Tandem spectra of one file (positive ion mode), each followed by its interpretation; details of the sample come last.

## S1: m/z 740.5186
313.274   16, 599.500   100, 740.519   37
[M+H]+ of PE 36:4, C41H74NO8P (rule-based lipid annotation). Sum composition; the individual chains are not resolved. Retention 382 s.

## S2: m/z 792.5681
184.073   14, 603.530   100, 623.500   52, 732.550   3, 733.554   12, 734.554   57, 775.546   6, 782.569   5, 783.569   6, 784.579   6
Lipid: PG 36:2 (C42H79O10P, [M+NH4]+). Retention 370 s.

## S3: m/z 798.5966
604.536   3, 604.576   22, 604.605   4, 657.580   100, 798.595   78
[M+H]+ of PE 40:3, C45H84NO8P (rule-based lipid annotation). Retention 466 s.

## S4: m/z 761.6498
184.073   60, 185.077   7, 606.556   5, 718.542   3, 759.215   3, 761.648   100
Fragments are those of a sphingomyelin. Mass fits SM 38:0;O2, C43H89N2O6P, as [M+H]+. Only the total of carbons and double bonds is known. Retention 444 s.

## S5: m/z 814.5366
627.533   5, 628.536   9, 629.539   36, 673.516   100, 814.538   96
Lipid: PE 42:9 (C47H76NO8P, [M+H]+). Retention 371 s.

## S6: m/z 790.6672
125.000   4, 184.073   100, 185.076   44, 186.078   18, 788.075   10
Level 3: PC O-37:0 | C45H92NO7P | [M+H]+. Only the total of carbons and double bonds is known. Retention 436 s.

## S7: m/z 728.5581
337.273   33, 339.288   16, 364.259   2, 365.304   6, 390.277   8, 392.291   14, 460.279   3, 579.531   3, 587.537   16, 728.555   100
Ion C41H79NO7P+, likely [M+H]+ of C41H78NO7P; structure open. Retention 438 s.

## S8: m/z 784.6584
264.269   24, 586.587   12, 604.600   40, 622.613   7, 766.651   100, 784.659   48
Ion C46H90NO8+, likely [M+H]+ of C46H89NO8; structure open. Likely class: Sphingolipids. Retention 476 s.

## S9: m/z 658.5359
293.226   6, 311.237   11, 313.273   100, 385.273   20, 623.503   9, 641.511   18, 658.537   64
Lipid: DG 16:0_22:6 (C41H68O5, [M+NH4]+). Retention 449 s.

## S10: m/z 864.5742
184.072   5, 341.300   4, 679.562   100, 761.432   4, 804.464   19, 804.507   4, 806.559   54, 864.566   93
[M+H]+ of PS 42:6, C48H82NO10P (rule-based lipid annotation). Only the total of carbons and double bonds is known. Retention 386 s.

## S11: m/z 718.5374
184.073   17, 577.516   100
Ion formula C39H77NO8P+; adduct and structure open. Likely class: Glycerophospholipids. Retention 410 s.

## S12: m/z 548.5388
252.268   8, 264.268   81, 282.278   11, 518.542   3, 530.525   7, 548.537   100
Ion formula C36H70NO2+; adduct and structure open. Retention 448 s.

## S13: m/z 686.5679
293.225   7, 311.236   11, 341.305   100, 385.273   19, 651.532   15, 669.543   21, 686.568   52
[M+NH4]+ of DG 18:0_22:6, C43H72O5 (rule-based lipid annotation). Double-bond positions are not determined. Retention 482 s.

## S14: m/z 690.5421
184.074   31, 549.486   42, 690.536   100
Level 3: PC O-30:1 | C38H76NO7P | [M+H]+. Sum composition; the individual chains are not resolved. Retention 377 s.

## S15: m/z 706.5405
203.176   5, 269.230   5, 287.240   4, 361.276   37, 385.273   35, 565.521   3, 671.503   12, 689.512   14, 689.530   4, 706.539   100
Ion formula C45H72NO5+; adduct and structure open. Likely class: Glycerolipids. Retention 428 s.

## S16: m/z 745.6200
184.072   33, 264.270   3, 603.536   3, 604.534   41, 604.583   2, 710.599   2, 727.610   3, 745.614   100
SM 37:1;O2, C42H85N2O6P, [M+H]+; sphingomyelin by its class-specific fragments. Retention 413 s.

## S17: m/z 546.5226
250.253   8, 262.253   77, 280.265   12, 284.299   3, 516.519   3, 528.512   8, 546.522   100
Ion formula C36H68NO2+; adduct and structure open. Likely class: Fatty Acyls. Retention 422 s.

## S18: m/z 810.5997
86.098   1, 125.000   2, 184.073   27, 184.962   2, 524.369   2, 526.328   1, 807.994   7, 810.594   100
[M+H]+ of PC 38:4, C46H84NO8P (rule-based lipid annotation). Sum composition; the individual chains are not resolved. Retention 410 s.

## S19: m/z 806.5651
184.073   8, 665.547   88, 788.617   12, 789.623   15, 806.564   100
Precursor ion composition C46H81NO8P+; no structure assigned. Retention 434 s.

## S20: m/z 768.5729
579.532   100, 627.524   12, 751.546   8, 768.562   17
Fragments are those of a phosphatidylglycerol (or its isomer BMP). Mass fits PG 34:0, C40H79O10P, as [M+NH4]+. Retention 389 s.

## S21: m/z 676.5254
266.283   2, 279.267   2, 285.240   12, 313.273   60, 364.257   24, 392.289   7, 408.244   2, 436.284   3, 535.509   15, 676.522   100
Ion formula C37H75NO7P+; adduct and structure open. Retention 425 s.

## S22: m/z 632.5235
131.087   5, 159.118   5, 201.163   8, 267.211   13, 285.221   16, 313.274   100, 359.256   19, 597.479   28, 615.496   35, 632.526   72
Ion formula C39H70NO5+; adduct and structure open. Likely class: Glycerolipids. Retention 438 s.

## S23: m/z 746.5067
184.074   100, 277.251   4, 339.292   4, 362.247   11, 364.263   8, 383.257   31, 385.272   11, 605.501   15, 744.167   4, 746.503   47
Ion formula C43H73NO7P+; adduct and structure open. Likely class: Glycerophospholipids. Retention 377 s.

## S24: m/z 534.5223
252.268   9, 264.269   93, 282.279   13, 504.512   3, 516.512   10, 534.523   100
Ion formula C35H68NO2+; adduct and structure open. Likely class: Sphingolipids. Retention 430 s.

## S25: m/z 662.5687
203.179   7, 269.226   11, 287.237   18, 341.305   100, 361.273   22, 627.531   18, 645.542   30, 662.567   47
Level 3: DG 18:0_20:4 | C41H72O5 | [M+NH4]+. Retention 487 s.

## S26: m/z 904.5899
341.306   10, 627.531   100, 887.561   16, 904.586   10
Level 3: PI 38:4 | C47H83O13P | [M+NH4]+. Retention 360 s.

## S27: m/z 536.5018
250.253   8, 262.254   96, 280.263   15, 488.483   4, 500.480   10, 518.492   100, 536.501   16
Ion C34H66NO3+, likely [M+H]+ of C34H65NO3; structure open. Likely class: Sphingolipids. Retention 384 s.

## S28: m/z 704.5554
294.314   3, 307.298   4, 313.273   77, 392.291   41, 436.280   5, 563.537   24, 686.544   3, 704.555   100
Ion C39H79NO7P+, likely [M+H]+ of C39H78NO7P; structure open. Likely class: Glycerophospholipids. Retention 457 s.

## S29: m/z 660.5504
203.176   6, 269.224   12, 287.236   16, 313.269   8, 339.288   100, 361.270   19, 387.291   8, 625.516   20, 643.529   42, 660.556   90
Fragments are those of a diacylglycerol. Mass fits DG 18:1_20:4, C41H70O5, as [M+NH4]+. Retention 461 s.

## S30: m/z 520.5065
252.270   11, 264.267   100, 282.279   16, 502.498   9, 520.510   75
Ion formula C34H66NO2+; adduct and structure open. Likely class: Sphingolipids. Retention 412 s.

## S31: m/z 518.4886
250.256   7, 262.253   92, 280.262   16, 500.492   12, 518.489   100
Ion C34H64NO2+, likely [M+H-H2O]+ of C34H65NO3; structure open. Retention 387 s.

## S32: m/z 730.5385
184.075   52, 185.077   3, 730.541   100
Lipid: PC 32:2 (C40H76NO8P, [M+H]+). Retention 357 s.

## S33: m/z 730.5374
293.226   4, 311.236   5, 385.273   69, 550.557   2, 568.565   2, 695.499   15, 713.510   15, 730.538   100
Fragments are those of a diacylglycerol. Mass fits DG 22:6_22:6, C47H68O5, as [M+NH4]+. Double-bond positions are not determined. Retention 423 s.

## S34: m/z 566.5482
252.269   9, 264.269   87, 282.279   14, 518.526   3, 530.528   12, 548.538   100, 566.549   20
Lipid: Cer 18:1;O2/18:0 (C36H71NO3, [M+H]+). Retention 448 s.

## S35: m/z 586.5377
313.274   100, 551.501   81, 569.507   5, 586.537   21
diacylglycerol; DG 16:0_16:0; C35H68O5; [M+NH4]+. Retention 476 s.

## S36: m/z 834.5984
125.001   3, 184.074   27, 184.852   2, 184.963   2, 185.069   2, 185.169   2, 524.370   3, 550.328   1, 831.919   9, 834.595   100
[M+H]+ of PC 40:6, C48H84NO8P (rule-based lipid annotation). Retention 404 s.

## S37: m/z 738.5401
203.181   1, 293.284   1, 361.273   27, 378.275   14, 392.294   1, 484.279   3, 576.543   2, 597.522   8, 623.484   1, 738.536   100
Level 3: related to PE O-36:5, with +CH2 (+14.0157 Da). Formula C42H76NO7P, [M+H]+. The formula is firmer than the structure. Retention 424 s.

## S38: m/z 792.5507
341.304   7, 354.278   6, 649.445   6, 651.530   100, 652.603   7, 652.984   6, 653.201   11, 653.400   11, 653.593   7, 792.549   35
PE 40:6, C45H78NO8P, [M+H]+; phosphatidylethanolamine by its class-specific fragments. Sum composition; the individual chains are not resolved. Retention 413 s.

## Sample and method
Organism: Mus musculus
Material: Retina
Health: control
Genotype: db/m control
Method: positive ion mode
Title: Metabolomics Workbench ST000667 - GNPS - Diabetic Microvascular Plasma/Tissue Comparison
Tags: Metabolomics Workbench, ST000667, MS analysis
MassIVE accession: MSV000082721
